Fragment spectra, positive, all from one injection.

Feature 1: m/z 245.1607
70.0654:44[C4H8N+ loss of C6H13N3O3] 84.0808:23 115.0865:16[C5H11N2O+ loss of C5H10N2O2] 116.0704:19[C5H10NO2+ loss of C5H11N3O] 158.0924:38[C6H12N3O2+ loss of C4H9NO] 175.1190:28[C6H15N4O2+ loss of C4H6O] 181.0968:21 186.1122:28[C9H16NO3+ loss of CH5N3] 228.1381:19 245.1614:100[C10H21N4O3+ (precursor)]
Assignment: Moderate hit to C4:0 N-Acyl Arginine, CCCC(=O)NC(CCCN=C(N)N)C(=O)O; C10H20N4O3 as [M+H]+. The formula is firmer than the structure. Retention time: 0.5 min.

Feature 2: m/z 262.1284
72.0811:55[C4H10N+ loss of C7H10O6] 84.0809:51[C5H10N+ loss of C6H10O6] 97.0285:18[C5H5O2+ loss of C6H15NO4] 118.0862:39[C5H12NO2+ loss of C6H8O4] 130.0863:33[C6H12NO2+ loss of C5H8O4] 196.0967:20[C10H14NO3+ loss of CH6O3] 198.1124:29[C10H16NO3+ loss of CH2O2 + H2O] 216.1231:100[C10H18NO4+ loss of CH2O2] 244.1179:75[C11H18NO5+ loss of H2O] 262.1284:73[C11H20NO6+ (precursor)]
Assignment: The ion is C11H20NO6+. Class: Carboxylic acids and derivatives. (p = 1.00). Retention time: 0.4 min.
Candidates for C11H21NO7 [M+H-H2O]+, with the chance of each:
N-(1-Deoxy-1-fructosyl)valine, CC(C)C(NCC1(O)OC(CO)C(O)C1O)C(=O)O 0.16
CC(C)C(NCC(=O)C(O)C(O)C(O)CO)C(=O)O 0.10
N-(1-deoxy-fructopyranos-1-yl)-valine betaine, CC(C)C(NCC1(O)OCC(O)C(O)C1O)C(=O)O 0.04
not listed 0.70

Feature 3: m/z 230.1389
70.0654:42[C4H8N+ loss of C7H12O4] 72.0811:13[C4H10N+ loss of C7H10O4] 84.0809:24[C5H10N+ loss of C6H10O4] 86.0965:28[C5H12N+ loss of C6H8O4] 98.0963:22[C6H12N+ loss of C5H8O4] 100.0756:22[C5H10NO+ loss of C6H10O3] 114.0914:12[C6H12NO+ loss of C5H8O3] 129.1021:30 212.1285:13[C11H18NO3+ loss of H2O] 230.1384:100[C11H20NO4+ (precursor)]
Assignment: The ion is C11H20NO4+. (p = 0.95). Retention time: 0.4 min.

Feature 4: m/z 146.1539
60.0812:30[C3H10N+ loss of C5H10O] 69.0701:14[C5H9+ loss of C3H11NO] 84.0808:5[C5H10N+ loss of C3H10O] 86.0965:4[C5H12N+ loss of C3H8O] 87.0441:13 87.0804:5[C5H11O+ loss of C3H9N] 130.0861:1 146.1538:100[C8H20NO+ (precursor)]
Assignment: The ion is C8H20NO+. Class: Organonitrogen compounds. (p = 1.00). Retention time: 0.3 min.
Candidates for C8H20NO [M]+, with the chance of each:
2-hydroxypentyl(trimethyl)azanium, CCCC(O)C[N+](C)(C)C 0.28
(3-hydroxy-2-methylbutyl)-trimethylazanium, CC(O)C(C)C[N+](C)(C)C 0.17
5-hydroxypentyl(trimethyl)azanium, C[N+](C)(C)CCCCCO 0.09
not listed 0.46

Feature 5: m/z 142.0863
56.9426:11 72.9374:34 79.0544:32[C6H7+ loss of CH5NO2] 81.0700:24[C6H9+ loss of CH3NO2] 90.9477:23 97.0648:69[C6H9O+ loss of CH3NO] 113.9636:65 125.0597:100[C7H9O2+ loss of NH3] 131.9741:31 142.0861:41[C7H12NO2+ (precursor)]
Assignment: The ion is C7H12NO2+. (p = 0.98). Retention time: 0.8 min.

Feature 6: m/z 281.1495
55.0548:6[C4H7+] 72.0811:100[C4H10N+] 120.0807:35 123.0792:3 136.0757:42[C8H10NO+ loss of C6H11NO3] 165.0546:7[C9H9O3+ loss of C5H12N2O] 182.0811:15[C9H12NO3+ loss of C5H9NO] 281.1502:5[C14H21N2O4+ (precursor)]
Assignment: Formula C14H20N2O4, ion [M+H]+. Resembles Val-Tyr (CC(C)C(N)C(=O)NC(Cc1ccc(O)cc1)C(=O)O) but not peak for peak; possibly an isomer. (Organic acids and derivatives / Carboxylic acids and derivatives). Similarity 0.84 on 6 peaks. Retention time: 0.5 min.

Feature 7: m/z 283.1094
74.0602:14[C3H8NO+] 95.9634:6 123.0445:6[C7H7O2+ loss of C4H13N2NaOS] 124.0508:11 129.9192:6 136.0760:8[C8H10NO+ loss of C3H10NNaO2S] 182.0804:8[C9H12NO3+ loss of C2H8NNaS] 219.1103:26[C10H16N2NaO2+ loss of CH4OS] 232.8091:7 283.1112:100[C11H20N2NaO3S+ (precursor)]
Assignment: The ion is C11H20N2NaO3S+. This ion alone may not settle the call. (p = 0.92). Retention time: 1.1 min.

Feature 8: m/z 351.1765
72.0811:52[C4H10N+] 84.0808:51[C5H10N+] 86.0602:99[C4H8NO+] 114.0913:78[C6H12NO+] 118.0863:37[C5H12NO2+] 129.1025:27[C6H13N2O+] 185.1284:21[C9H17N2O2+ loss of C5H10O6] 189.1229:55[C8H17N2O3+ loss of C6H10O5] 231.1339:100[C10H19N2O4+ loss of C4H8O4] 267.1341:62[C13H19N2O4+ loss of CH8O4]
Assignment: C14H27N2O8+; most likely C14H26N2O8 as [M+H]+. No structure assigned. Class: Carboxylic acids and derivatives. (p = 0.90). Retention time: 0.5 min.

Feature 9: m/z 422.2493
82.0653:29[C5H8N+] 84.0809:65[C5H10N+] 126.0913:12[C7H12NO+] 129.1021:12[C6H13N2O+] 195.1489:38[C11H19N2O+] 241.1545:100[C12H21N2O3+ loss of C6H15NO5] 260.1970:23[C12H26N3O3+ loss of C6H10O5] 302.2078:12[C14H28N3O4+ loss of C4H8O4] 338.2076:35[C17H28N3O4+ loss of CH8O4] 386.2293:15[C18H32N3O6+ loss of 2 H2O]
Assignment: C18H36N3O8+; most likely C18H35N3O8 as [M+H]+. No structure assigned. Class: Carboxylic acids and derivatives. (p = 0.79). Retention time: 0.5 min.

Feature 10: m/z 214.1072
94.0651:7[C6H8N+ loss of C4H8O4] 121.0648:7[C8H9O+ loss of C2H7NO3] 122.0600:48[C7H8NO+ loss of C3H8O3] 136.0756:27[C8H10NO+ loss of C2H6O3] 140.0706:100[C7H10NO2+ loss of C3H6O2] 154.0862:33[C8H12NO2+ loss of C2H4O2] 164.0708:9[C9H10NO2+ loss of CH6O2] 182.0812:30[C9H12NO3+ loss of CH4O] 196.0966:17[C10H14NO3+ loss of H2O] 214.1070:54[C10H16NO4+ (precursor)]
Assignment: C10H16NO4+; most likely C10H15NO4 as [M+H]+. No structure assigned. (p = 0.88). Retention time: 1.0 min.

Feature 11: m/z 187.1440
58.0656:22[C3H8N+ loss of C6H11NO2] 74.0602:25[C3H8NO+ loss of C6H11NO] 84.0445:27[C4H6NO+ loss of C5H13NO] 86.0965:100[C5H12N+ loss of C4H7NO2] 101.0709:67[C4H9N2O+ loss of C5H10O] 113.1070:19[C6H13N2+ loss of C3H6O2] 128.1070:35[C7H14NO+ loss of C2H5NO] 142.1225:46[C8H16NO+ loss of CH3NO] 145.1335:38[C7H17N2O+ loss of C2H2O] 187.1437:36[C9H19N2O2+ (precursor)]
Assignment: Tentative composition C9H19N2O2+. (p = 0.78). Retention time: 0.6 min.

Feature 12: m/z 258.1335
72.0811:17[C4H10N+ loss of C8H10O5] 84.0809:21[C5H10N+ loss of C7H10O5] 86.0965:27[C5H12N+ loss of C7H8O5] 97.0285:47[C5H5O2+ loss of C7H15NO3] 112.0393:27[C5H6NO2+ loss of C7H14O3] 143.0577:35 164.1071:33[C10H14NO+ loss of C2H6O4] 210.1125:38[C11H16NO3+ loss of CH4O2] 212.1278:69[C11H18NO3+ loss of CH2O2] 258.1329:100[C12H20NO5+ (precursor)]
Assignment: The ion is C12H20NO5+. Class: Carboxylic acids and derivatives. (p = 0.99). Retention time: 0.4 min.

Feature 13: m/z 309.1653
81.0336:10[C5H5O+] 84.0809:100[C5H10N+] 110.0600:13[C6H8NO+ loss of C6H17NO6] 128.0705:69[C6H10NO2+ loss of C6H15NO5] 130.0862:48[C6H12NO2+ loss of C6H13NO5] 147.1126:11[C6H15N2O2+ loss of C6H10O5] 225.1232:66[C11H17N2O3+ loss of CH8O4] 273.1447:42[C12H21N2O5+ loss of 2 H2O] 291.1552:23[C12H23N2O6+ loss of H2O] 309.1649:24[C12H25N2O7+ (precursor)]
Assignment: C12H24N2O7, [M+H]+: fructosyl-lysine or an isomer (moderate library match). NC(CCCCNCC(=O)C(O)C(O)C(O)CO)C(=O)O. Class: Organic acids and derivatives / Carboxylic acids and derivatives. Retention time: 0.3 min.

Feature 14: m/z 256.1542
60.0448:21[C2H6NO+ loss of C11H16O3] 70.0654:7[C4H8N+ loss of C9H14O4] 72.0447:8[C3H6NO+ loss of C10H16O3] 100.0394:7[C4H6NO2+ loss of C9H16O2] 102.0549:100[C4H8NO2+ loss of C9H14O2] 109.1012:9[C8H13+ loss of C5H9NO4] 155.1066:12[C9H15O2+ loss of C4H7NO2] 183.1250:9 229.0752:6 256.1532:52[C13H22NO4+ (precursor)]
Assignment: The ion is C13H22NO4+. Class: Carboxylic acids and derivatives. (p = 1.00). Retention time: 1.1 min.

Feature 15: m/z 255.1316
70.0656:5[C4H8N+ loss of C6H12NNaO4] 72.0810:3[C4H10N+ loss of C6H10NNaO4] 84.0810:6[C5H10N+ loss of C5H10NNaO4] 86.0965:6[C5H12N+ loss of C5H8NNaO4] 98.0211:4[C2H5NNaO2+ loss of C8H15NO2] 100.0629:4 142.0474:61[C4H9NNaO3+ loss of C6H11NO] 209.1281:3 211.1056:32[C8H16N2NaO3+ loss of C2H4O] 255.1321:100[C10H20N2NaO4+ (precursor)]
Assignment: C10H20N2NaO4+; most likely C10H20N2O4 as [M+Na]+. No structure assigned. Class: Carboxylic acids and derivatives. (p = 0.97). Retention time: 0.6 min.
Candidates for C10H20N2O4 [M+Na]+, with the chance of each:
Thr-Ile, CCC(C)C(NC(=O)C(N)C(C)O)C(=O)O 0.14
Threonylleucine, CC(C)CC(NC(=O)C(N)C(C)O)C(=O)O 0.07
not listed 0.79

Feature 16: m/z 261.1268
84.0446:8[C4H6NO+ loss of C7H15NO2S] 86.0966:20[C5H12N+ loss of C6H9NO3S] 102.0372:6[C4H8NS+ loss of C7H13NO3] 124.0756:23[C7H10NO+ loss of C4H11NO2S] 132.1018:8[C6H14NO2+ loss of C5H7NOS] 141.1021:7[C7H13N2O+ loss of C4H8O2S] 169.1334:12[C9H17N2O+ loss of C2H4O2S] 187.0900:25[C8H15N2OS+ loss of C3H6O2] 197.1282:100[C10H17N2O2+ loss of CH4OS] 261.1273:37[C11H21N2O3S+ (precursor)]
Assignment: The ion is C11H21N2O3S+. Class: Carboxylic acids and derivatives. (p = 0.96). Retention time: 1.1 min.

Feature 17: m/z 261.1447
74.0602:17[C3H8NO+ loss of C8H13NO4] 84.0446:35[C4H6NO+ loss of C7H15NO4] 84.0811:13[C5H10N+ loss of C6H11NO5] 86.0965:100[C5H12N+ loss of C6H9NO5] 102.0550:45[C4H8NO2+ loss of C7H13NO3] 124.0758:14[C7H10NO+ loss of C4H11NO4] 132.1019:46[C6H14NO2+ loss of C5H7NO3] 187.0901:29 197.1286:23[C10H17N2O2+ loss of CH2O2 + H2O] 198.1120:14[C10H16NO3+ loss of CH5NO2]
Assignment: C11H21N2O5+; most likely C11H20N2O5 as [M+H]+. No structure assigned. Class: Carboxylic acids and derivatives. (p = 0.92). Retention time: 0.9 min.
Candidates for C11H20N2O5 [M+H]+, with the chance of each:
Glu-Leu, CC(C)CC(NC(=O)C(N)CCC(=O)O)C(=O)O 0.34
not listed 0.66

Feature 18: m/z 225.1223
70.0654:6[C4H8N+ loss of C7H9NO3] 82.0652:54[C5H8N+ loss of C6H9NO3] 84.0809:54[C5H10N+ loss of C6H7NO3] 86.0964:11[C5H12N+ loss of C6H5NO3] 112.0369:11 127.0501:11[C5H7N2O2+ loss of C6H10O] 152.0706:34[C8H10NO2+ loss of C3H7NO] 161.1073:92[C10H13N2+ loss of CH2O2 + H2O] 162.0914:12[C10H12NO+ loss of CH5NO2] 179.1178:100[C10H15N2O+ loss of CH2O2]
Assignment: The ion is C11H17N2O3+. Class: Carboxylic acids and derivatives. (p = 0.98). Retention time: 0.6 min.

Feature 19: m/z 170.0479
128.0261:18[C6H7ClN+ loss of CH2N2] 153.0213:54[C7H6ClN2+ loss of NH3] 170.0478:100[C7H9ClN3+ (precursor)]
Assignment: C7H9ClN3+; most likely C7H8ClN3 as [M+H]+. No structure assigned. (p = 0.99). Retention time: 1.1 min.
Candidates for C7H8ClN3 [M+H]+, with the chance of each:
4-chlorophenylguanidine, N=C(N)Nc1ccc(Cl)cc1 0.46
2-(2-chlorophenyl)guanidine, NC(N)=Nc1ccccc1Cl 0.03
not listed 0.51

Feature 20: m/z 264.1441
86.0965:27[C5H12N+ loss of C6H10O6] 88.0394:12 122.0713:10 131.0577:15 166.0723:21 182.1175:17[C10H16NO2+ loss of CH6O4] 200.1280:100[C10H18NO3+ loss of CH2O2 + H2O] 218.1387:27[C10H20NO4+ loss of CH2O2] 228.1230:44[C11H18NO4+ loss of 2 H2O] 246.1336:62[C11H20NO5+ loss of H2O]
Assignment: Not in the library, but it fragments like a known compound (CC(C)(C)C(N)C(=O)OCC(=O)C(O)C(O)C(O)CO) offset by -30.0106 = -CH2O. 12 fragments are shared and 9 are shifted. Likely C11H21NO6, observed as [M+H]+. Treat the relationship as a lead only. Retention time: 0.4 min.

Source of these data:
Source given for the study: environmental samples
Mass spectrometer: Q Exactive
Method: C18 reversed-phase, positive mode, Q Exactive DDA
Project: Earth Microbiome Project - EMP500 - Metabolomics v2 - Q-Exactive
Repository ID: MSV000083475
